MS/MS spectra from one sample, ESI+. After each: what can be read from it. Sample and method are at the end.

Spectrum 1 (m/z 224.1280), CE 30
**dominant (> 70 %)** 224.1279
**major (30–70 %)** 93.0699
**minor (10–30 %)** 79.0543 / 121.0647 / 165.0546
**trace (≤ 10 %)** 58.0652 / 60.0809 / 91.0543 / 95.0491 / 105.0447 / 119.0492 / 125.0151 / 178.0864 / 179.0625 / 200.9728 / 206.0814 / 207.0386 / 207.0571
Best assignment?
Ion formula C12H18NO3+; adduct and structure open. (p = 1.00).
Structure candidates for C12H18NO3 [M]+, most likely first: 10% tyrosine betaine, C[N+](C)(C)C(Cc1ccc(O)cc1)C(=O)O; 5% C[N+](C)(C)CC(OC(=O)O)c1ccccc1 (in silico); 85% something else
Assigned peaks: 224.1279: C12H18NO3+ (precursor); 165.0546: C9H9O3+ (loss of C3H9N); 121.0647: C8H9O+; 119.0492: C8H7O+; 95.0491: C6H7O+; 93.0699: C7H9+; 91.0543: C7H7+; 79.0543: C6H7+; 60.0809: C3H10N+; 58.0652: C3H8N+

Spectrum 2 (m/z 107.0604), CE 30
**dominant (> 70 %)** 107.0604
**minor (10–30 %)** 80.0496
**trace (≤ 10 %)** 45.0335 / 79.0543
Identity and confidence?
Likely formula C6H6N2 ([M+H]+, ion C6H7N2+). (p = 0.90).
Assigned peaks: 107.0604: C6H7N2+ (precursor); 80.0496: C5H6N+ (loss of HCN)

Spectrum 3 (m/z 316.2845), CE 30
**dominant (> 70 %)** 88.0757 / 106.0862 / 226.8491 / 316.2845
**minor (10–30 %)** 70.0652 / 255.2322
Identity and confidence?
Likely formula C18H37NO3 ([M+H]+, ion C18H38NO3+). Likely class: Fatty Acyls. (p = 0.92).
Structure candidates for C18H37NO3 [M+H]+, most likely first: 43% N,N-bis(2-hydroxyethyl)tetradecanamide, CCCCCCCCCCCCCC(=O)N(CCO)CCO; 57% something else
Assigned peaks: 316.2845: C18H38NO3+ (precursor); 255.2322: C16H31O2+ (loss of C2H7NO); 106.0862: C4H12NO2+; 88.0757: C4H10NO+; 70.0652: C4H8N+

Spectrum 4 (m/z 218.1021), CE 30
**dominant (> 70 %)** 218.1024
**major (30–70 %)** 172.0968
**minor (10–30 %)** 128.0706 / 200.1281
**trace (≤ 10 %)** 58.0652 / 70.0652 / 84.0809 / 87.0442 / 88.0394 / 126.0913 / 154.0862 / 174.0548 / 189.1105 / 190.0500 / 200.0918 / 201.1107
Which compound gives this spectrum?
Likely formula C9H15NO5 ([M+H]+, ion C9H16NO5+). Likely class: Carboxylic acids and derivatives. (p = 0.99).
Structure candidates for C9H15NO5 [M+H]+, most likely first: 9% O=C(O)C(O)CCN1CCCC1C(=O)O (in silico); 8% CC(O)(CN1CCCC1C(=O)O)C(=O)O (in silico); 83% something else
Assigned peaks: 218.1024: C9H16NO5+ (precursor); 172.0968: C8H14NO3+ (loss of CH2O2); 128.0706: C6H10NO2+ (loss of C3H6O3); 126.0913: C7H12NO+ (loss of C2H4O4); 84.0809: C5H10N+

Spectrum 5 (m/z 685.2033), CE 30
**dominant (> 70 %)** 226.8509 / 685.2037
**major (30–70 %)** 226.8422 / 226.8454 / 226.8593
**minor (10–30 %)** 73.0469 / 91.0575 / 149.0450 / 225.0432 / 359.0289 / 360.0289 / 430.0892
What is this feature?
No annotation.

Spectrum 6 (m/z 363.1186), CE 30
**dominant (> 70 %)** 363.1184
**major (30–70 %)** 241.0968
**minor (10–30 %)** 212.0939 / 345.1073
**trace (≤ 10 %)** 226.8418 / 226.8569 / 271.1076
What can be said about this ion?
Likely formula C17H18N2O7 ([M+H]+, ion C17H19N2O7+). (p = 0.85).
Structure candidates for C17H18N2O7 [M+H]+, most likely first: 11% COc1ccc2c(c1)[nH]c1c(C(O)C(O)C(O)C(O)C(=O)O)nccc12 (in silico); 89% something else
Assigned peaks: 363.1184: C17H19N2O7+ (precursor); 345.1073: C17H17N2O6+ (loss of H2O); 271.1076: C15H15N2O3+ (loss of C2H4O4); 241.0968: C14H13N2O2+; 212.0939: C13H12N2O+•

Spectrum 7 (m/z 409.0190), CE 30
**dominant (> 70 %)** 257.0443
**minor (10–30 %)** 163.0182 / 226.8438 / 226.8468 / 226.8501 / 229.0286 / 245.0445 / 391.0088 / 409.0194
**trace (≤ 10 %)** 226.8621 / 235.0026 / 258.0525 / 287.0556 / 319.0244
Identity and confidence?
Not annotated.

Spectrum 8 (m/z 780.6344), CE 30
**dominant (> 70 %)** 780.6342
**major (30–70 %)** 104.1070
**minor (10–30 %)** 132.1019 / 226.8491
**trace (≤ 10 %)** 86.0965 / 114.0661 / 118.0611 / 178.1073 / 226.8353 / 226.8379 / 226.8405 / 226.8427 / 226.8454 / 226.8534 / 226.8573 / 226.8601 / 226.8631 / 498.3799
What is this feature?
Tentative composition C46H86NO8+.
Assigned peaks: 780.6342: C46H86NO8+ (precursor); 132.1019: C6H14NO2+; 104.1070: C5H14NO+; 86.0965: C5H12N+

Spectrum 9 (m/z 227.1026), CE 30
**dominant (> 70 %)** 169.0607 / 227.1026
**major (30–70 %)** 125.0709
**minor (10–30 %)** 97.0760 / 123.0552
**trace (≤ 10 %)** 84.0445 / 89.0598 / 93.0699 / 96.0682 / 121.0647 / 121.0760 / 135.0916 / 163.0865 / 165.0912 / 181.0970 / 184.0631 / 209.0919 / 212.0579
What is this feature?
Likely formula C10H14N2O4 ([M+H]+, ion C10H15N2O4+). (p = 0.92).
Assigned peaks: 227.1026: C10H15N2O4+ (precursor); 209.0919: C10H13N2O3+ (loss of H2O); 181.0970: C9H13N2O2+ (loss of CH2O2); 169.0607: C7H9N2O3+ (loss of C3H6O); 163.0865: C9H11N2O+ (loss of CH2O2 + H2O); 125.0709: C6H9N2O+; 123.0552: C6H7N2O+; 121.0647: C8H9O+; 97.0760: C5H9N2+

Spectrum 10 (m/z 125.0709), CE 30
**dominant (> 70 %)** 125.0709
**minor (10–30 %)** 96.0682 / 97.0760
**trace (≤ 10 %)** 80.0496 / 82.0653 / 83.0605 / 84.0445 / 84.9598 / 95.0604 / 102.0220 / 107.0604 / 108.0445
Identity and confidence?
Ion formula C6H9N2O+; adduct and structure open. (p = 1.00).
Assigned peaks: 125.0709: C6H9N2O+ (precursor); 108.0445: C6H6NO+ (loss of NH3); 107.0604: C6H7N2+ (loss of H2O); 97.0760: C5H9N2+ (loss of CO); 84.0445: C4H6NO+ (loss of C2H3N); 83.0605: C4H7N2+ (loss of C2H2O); 82.0653: C5H8N+ (loss of HNCO)

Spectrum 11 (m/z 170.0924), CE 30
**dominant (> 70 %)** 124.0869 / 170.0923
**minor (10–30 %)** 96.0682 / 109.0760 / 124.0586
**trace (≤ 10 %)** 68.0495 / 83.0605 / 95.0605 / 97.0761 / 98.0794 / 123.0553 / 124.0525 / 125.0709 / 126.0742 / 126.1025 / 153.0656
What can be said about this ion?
3-methylhistidine, C7H11N3O2, [M+H]+, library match (level 2). SMILES Cn1cncc1CC(N)C(=O)O Could also be N-Methylhistidine (CNC(Cc1c[nH]cn1)C(=O)O). (Organic acids and derivatives > Carboxylic acids and derivatives). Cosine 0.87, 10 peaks.
Assigned peaks: 170.0923: C7H12N3O2+ (precursor); 153.0656: C7H9N2O2+ (loss of NH3); 126.1025: C6H12N3+ (loss of CO2); 125.0709: C6H9N2O+ (loss of CH3NO); 124.0869: C6H10N3+ (loss of CH2O2); 109.0760: C6H9N2+ (loss of CH3NO2); 97.0761: C5H9N2+ (loss of C2H3NO2); 95.0605: C5H7N2+ (loss of C2H5NO2); 83.0605: C4H7N2+ (loss of C3H5NO2); 68.0495: C4H6N+

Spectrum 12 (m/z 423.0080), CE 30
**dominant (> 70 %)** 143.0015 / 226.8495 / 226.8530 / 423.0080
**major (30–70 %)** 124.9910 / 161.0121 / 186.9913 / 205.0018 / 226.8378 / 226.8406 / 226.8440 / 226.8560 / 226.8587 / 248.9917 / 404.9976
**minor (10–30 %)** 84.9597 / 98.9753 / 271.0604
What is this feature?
No annotation.

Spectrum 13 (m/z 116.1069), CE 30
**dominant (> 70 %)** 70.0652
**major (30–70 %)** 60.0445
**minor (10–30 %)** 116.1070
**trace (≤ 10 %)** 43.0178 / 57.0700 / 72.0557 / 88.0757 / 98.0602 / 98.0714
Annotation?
Ion formula C6H14NO+; adduct and structure open. (p = 1.00).
Assigned peaks: 116.1070: C6H14NO+ (precursor); 70.0652: C4H8N+ (loss of C2H6O); 60.0445: C2H6NO+ (loss of C4H8)

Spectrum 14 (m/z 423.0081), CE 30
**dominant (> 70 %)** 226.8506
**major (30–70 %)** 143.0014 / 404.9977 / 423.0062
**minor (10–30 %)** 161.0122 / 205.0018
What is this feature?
Not annotated.
